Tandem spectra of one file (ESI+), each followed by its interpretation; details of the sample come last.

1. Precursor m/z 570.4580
89.060: 100 C4H9O2+
133.086: 61 C6H13O3+
371.228: 33 C16H35O9+
177.112: 14 C8H17O4+
87.044: 5 C4H7O2+
283.176: 4 C12H27O7+
85.101: 4 C6H13+
221.139: 3
327.202: 3
Result: Ion C29H64NO9+, likely [M+NH4]+ of C29H60O9; structure open. Class: Organooxygen compounds. Confidence 0.96. Retention 648 s.
Possible structures for C29H60O9 [M+NH4]+ (probability): CCCCCCCCCCCC(C)OCCOCCOCCOCCOCCOCCOCCOCCO (26%); CCCCCCCCCCCCCOCCOCCOCCOCCOCCOCCOCCOCCO (14%); CCCCCCCCCCC(CC)OCCOCCOCCOCCOCCOCCOCCOCCO (in silico) (4%); CCCCCCC(CCCCCC)OCCOCCOCCOCCOCCOCCOCCOCCO (in silico) (3%); other (53%)

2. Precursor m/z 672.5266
89.059: 100 C4H9O2+
133.086: 60 C6H13O3+
459.280: 26 C20H43O11+
177.112: 13 C8H17O4+
337.191: 10
87.044: 8 C4H7O2+
129.102: 7
103.039: 5 C4H7O3+
311.212: 4
221.138: 3
Result: Ion C34H74NO11+, likely [M+NH4]+ of C34H70O11; structure open. Class: Organooxygen compounds. Confidence 0.92. Retention 643 s.
Possible structures for C34H70O11 [M+NH4]+ (probability): CCCCCCCCCCCCCCOCCOCCOCCOCCOCCOCCOCCOCCOCCOCCO (28%); CCCCCCCCCCCCC(C)OCCOCCOCCOCCOCCOCCOCCOCCOCCOCCO (in silico) (5%); other (67%)

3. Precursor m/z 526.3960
89.060: 100 C4H9O2+
133.086: 62 C6H13O3+
327.202: 38 C14H31O8+
103.039: 32 C4H7O3+
71.086: 14 C5H11+
177.112: 12 C8H17O4+
87.044: 10 C4H7O2+
85.101: 9 C6H13+
103.075: 7 C5H11O2+
283.176: 4 C12H27O7+
Result: Ion C26H56NO9+, likely [M+NH4]+ of C26H52O9; structure open. Confidence 0.97. Retention 652 s.

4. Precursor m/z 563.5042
563.503: 100 C36H67O4+ (precursor)
95.085: 85 C7H11+
81.069: 67 C6H9+
83.085: 47 C6H11+
109.101: 42 C8H13+
97.101: 30 C7H13+
121.101: 24 C9H13+
135.116: 21 C10H15+
251.237: 17 C17H31O+
93.069: 17 C7H9+
Result: Ion C36H67O4+, likely [M+H-H2O]+ of C36H68O5; structure open. Class: Glycerolipids. Confidence 0.93. Retention 639 s.

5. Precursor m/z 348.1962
348.196: 100 C23H26NO2+ (precursor)
91.054: 97 C7H7+
155.086: 80 C12H11+
169.101: 70 C13H13+
211.148: 62 C16H19+
288.139: 54 C20H18NO+
183.117: 43 C14H15+
330.185: 33 C23H24NO+
132.044: 26 C8H6NO+
246.092: 25 C17H12NO+
Result: Composition C23H26NO2+; not identified further. Confidence 0.98. Retention 638 s.

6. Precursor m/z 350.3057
350.306: 100 C22H40NO2+ (precursor)
252.196: 50 C15H26NO2+
206.190: 36 C14H24N+
69.070: 33 C5H9+
91.054: 30 C7H7+
290.145: 28
192.175: 25 C13H22N+
92.057: 25
170.104: 22
264.196: 21 C16H26NO2+
Result: Composition C22H40NO2+; not identified further. Confidence 0.98. Retention 639 s.

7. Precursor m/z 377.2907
89.060: 100 C4H9O2+
71.085: 46 C5H11+
133.086: 35 C6H13O3+
195.123: 25 C8H19O5+
85.101: 25 C6H13+
87.044: 10 C4H7O2+
103.039: 10 C4H7O3+
69.070: 7 C5H9+
151.096: 6 C6H15O4+
177.112: 6 C8H17O4+
Result: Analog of Laureth-5 (CCCCCCCCCCCCOCCOCCOCCOCCOCCO); mass difference -30.0470, -C2H6. Formula C20H40O6, [M+H]+. The formula is firmer than the structure. Retention 653 s.

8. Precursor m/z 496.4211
89.060: 100
283.176: 66 C12H27O7+
133.086: 57
177.112: 13
103.039: 7 C4H7O3+
239.149: 5 C10H23O6+
195.123: 5 C8H19O5+
87.044: 4
Result: Ion C26H58NO7+, likely [M+NH4]+ of C26H54O7; structure open. Class: Organooxygen compounds. Confidence 0.92. Retention 649 s.
Possible structures for C26H54O7 [M+NH4]+ (probability): 3,6,9,12,15,18-Hexaoxadotriacontan-1-ol, CCCCCCCCCCCCCCOCCOCCOCCOCCOCCOCCO (30%); CCCCCCCCCCCCC(C)OCCOCCOCCOCCOCCOCCO (in silico) (7%); other (63%)

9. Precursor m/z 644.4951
89.060: 100 C4H9O2+
133.086: 71 C6H13O3+
459.280: 32 C20H43O11+
177.112: 15 C8H17O4+
87.044: 9 C4H7O2+
221.139: 3 C10H21O5+
644.495: 3 C32H70NO11+ (precursor)
Result: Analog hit: Polidocanol | CCCCCCCCCCCCOCCOCCOCCOCCOCCOCCOCCOCCOCCO | [M+NH4]+ | delta +44.0262 | +C2H4O. Ion C32H70NO11+, neutral C32H66O11. The formula is firmer than the structure. Retention 646 s.

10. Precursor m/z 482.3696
89.060: 100 C4H9O2+
103.039: 95 C4H7O3+
133.086: 48 C6H13O3+
283.176: 31 C12H27O7+
103.075: 25 C5H11O2+
71.086: 23 C5H11+
87.044: 21 C4H7O2+
85.101: 15 C6H13+
177.112: 13 C8H17O4+
147.102: 12 C7H15O3+
Result: Ion C24H52NO8+, likely [M+NH4]+ of C24H48O8; structure open. Confidence 0.81. Retention 652 s.
Possible structures for C24H48O8 [M+NH4]+ (probability): 3,6,9,12,15,18-Hexaoxatriacontanoic acid, CCCCCCCCCCCCOCCOCCOCCOCCOCCOCC(=O)O (24%); other (76%)

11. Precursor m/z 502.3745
89.060: 100
133.086: 60
121.065: 56 C8H9O+
359.207: 44 C18H31O7+
291.232: 41
165.091: 41 C10H13O2+
247.206: 32 C17H27O+
71.086: 21 C5H11+
485.347: 14 C27H49O7+
209.118: 13 C12H17O3+
Result: Composition C27H52NO7+; not identified further. Class: Benzene and substituted derivatives. Confidence 1.00. Retention 639 s.

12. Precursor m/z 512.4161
89.060: 100 C4H9O2+
133.086: 68 C6H13O3+
327.202: 47 C14H31O8+
177.113: 12 C8H17O4+
163.112: 7 C11H15O+
452.316: 6
98.060: 6
283.176: 6 C12H27O7+
239.149: 4
87.044: 4
Result: Composition C26H58NO8+; not identified further. Class: Organooxygen compounds. Confidence 0.99. Retention 644 s.

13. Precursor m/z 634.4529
89.060: 100 C4H9O2+ (*CCOCCO)
133.086: 66 C6H13O3+ (*CCOCCOCCO)
291.233: 51 C19H31O2+ (*CCOCCOc1ccc(CCCCCCCCC)cc1)
247.206: 35 C17H27O+ (*CCOc1ccc(CCCCCCCCC)cc1)
121.065: 22 C8H9O+
87.044: 21 C4H7O2+
165.091: 15 C10H13O2+
177.112: 15 C8H17O4+ (*CCOCCOCCOCCO)
147.081: 12 C10H11O+
617.426: 11 C33H61O10+
Result: C33H60O10, seen as [M+NH4]+. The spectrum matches Nonoxynol-9, CCCCCCCCCc1ccc(OCCOCCOCCOCCOCCOCCOCCOCCOCCO)cc1 (MSI level 2). Belongs to Phenol ethers. Retention 636 s.

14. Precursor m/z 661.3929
661.392: 100 C35H58NaO10+ (precursor)
89.059: 39
133.085: 21
90.063: 9
643.382: 8 C35H56NaO9+
134.089: 6
629.368: 6 C34H54NaO9+
103.038: 6 C4H7O3+
87.044: 6 C4H7O2+
177.112: 4
Result: Ion C35H58NaO10+, likely [M+Na]+ of C35H58O10; structure open. This ion alone may not settle the call. Confidence 0.91. Retention 650 s.

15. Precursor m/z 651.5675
115.086: 100 C5H11N2O+
351.301: 30 C21H39N2O2+
369.311: 19 C21H41N2O3+
651.566: 18 C39H75N2O5+ (precursor)
116.070: 10 C5H10NO2+
352.284: 10 C21H38NO3+
333.290: 7 C21H37N2O+
377.316: 7 C23H41N2O2+
395.327: 4
133.097: 3
Result: Ion C39H75N2O5+, likely [M+H]+ of C39H74N2O5; structure open. Class: Carboxylic acids and derivatives. Confidence 0.99. Retention 655 s.
Possible structures for C39H74N2O5 [M+H]+ (probability): CCCCCCCCC=CCCCCCCCC(=O)OC(CCCCCCCCCCCCC)CC(=O)NC(CCCN)C(=O)O (in silico) (9%); CCCCCCCCC=CCCCCCCCC(=O)OC(CCCCCCCC)CCCCCCC(=O)NC(CCCN)C(=O)O (7%); other (84%)

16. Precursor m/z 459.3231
188.071: 100 C11H10NO2+
159.092: 38 C10H11N2+
205.097: 26 C11H13N2O2+
146.060: 8 C9H8NO+
130.065: 7 C9H8N+
89.060: 6
395.306: 4
413.316: 3
Result: Ion C27H43N2O4+, likely [M+H]+ of C27H42N2O4; structure open. Class: Carboxylic acids and derivatives. Confidence 0.98. Retention 645 s.

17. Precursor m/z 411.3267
101.060: 100 C5H9O2+
213.164: 97 C16H21+
411.327: 85 C28H43O2+ (precursor)
159.117: 83 C12H15+
145.101: 68 C11H13+
107.086: 62 C8H11+
211.149: 59 C16H19+
81.070: 57 C6H9+
95.085: 55 C7H11+
227.144: 54 C16H19O+
Result: Level 4: C28H43O2+. Retention 636 s.

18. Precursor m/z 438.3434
89.059: 100 C4H9O2+
133.086: 58 C6H13O3+
239.149: 45 C10H23O6+
103.039: 26 C4H7O3+
71.085: 24 C5H11+
103.075: 16 C5H11O2+
85.101: 13 C6H13+
87.044: 8 C4H7O2+
177.112: 8 C8H17O4+
151.096: 6 C6H15O4+
Result: Ion C22H48NO7+, likely [M+NH4]+ of C22H44O7; structure open. Confidence 0.92. Retention 653 s.
Possible structures for C22H44O7 [M+NH4]+ (probability): 3,6,9,12,15-Pentaoxaheptacosanoicacid, CCCCCCCCCCCCOCCOCCOCCOCCOCC(=O)O (30%); CCCCCCCCCCCCOC(=O)COCCOCCOCCOCCO (in silico) (3%); other (67%)

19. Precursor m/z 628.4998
89.060: 100 C4H9O2+
133.086: 63 C6H13O3+
415.254: 32 C18H39O10+
177.112: 14 C8H17O4+
103.039: 12 C4H7O3+
87.044: 10 C4H7O2+
221.139: 4
131.070: 3
371.229: 3
115.087: 3
Result: Ion C32H70NO10+, likely [M+NH4]+ of C32H66O10; structure open. Class: Organooxygen compounds. Confidence 0.91. Retention 654 s.
Possible structures for C32H66O10 [M+NH4]+ (probability): CCCCCCCCCCCCCCOCCOCCOCCOCCOCCOCCOCCOCCOCCO (50%); other (50%)

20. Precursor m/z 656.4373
125.096: 100 C8H13O+
585.379: 51 C35H53O7+
235.133: 49 C14H19O3+
107.085: 46 C8H11+
279.196: 36 C17H27O3+
89.059: 36
461.326: 34 C28H45O5+
149.096: 33 C10H13O+
261.185: 32 C17H25O2+
421.296: 30 C25H41O5+
Result: Ion C35H62NO10+, likely [M+NH4]+ of C35H58O10; structure open. Confidence 0.99. Retention 654 s.

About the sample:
Source: Burkholderia
Acquired on: Orbitrap ID-X
Method: Orbitrap ID-X LC-MS/MS
Medium: 2S4G
Extract: butanol
Title: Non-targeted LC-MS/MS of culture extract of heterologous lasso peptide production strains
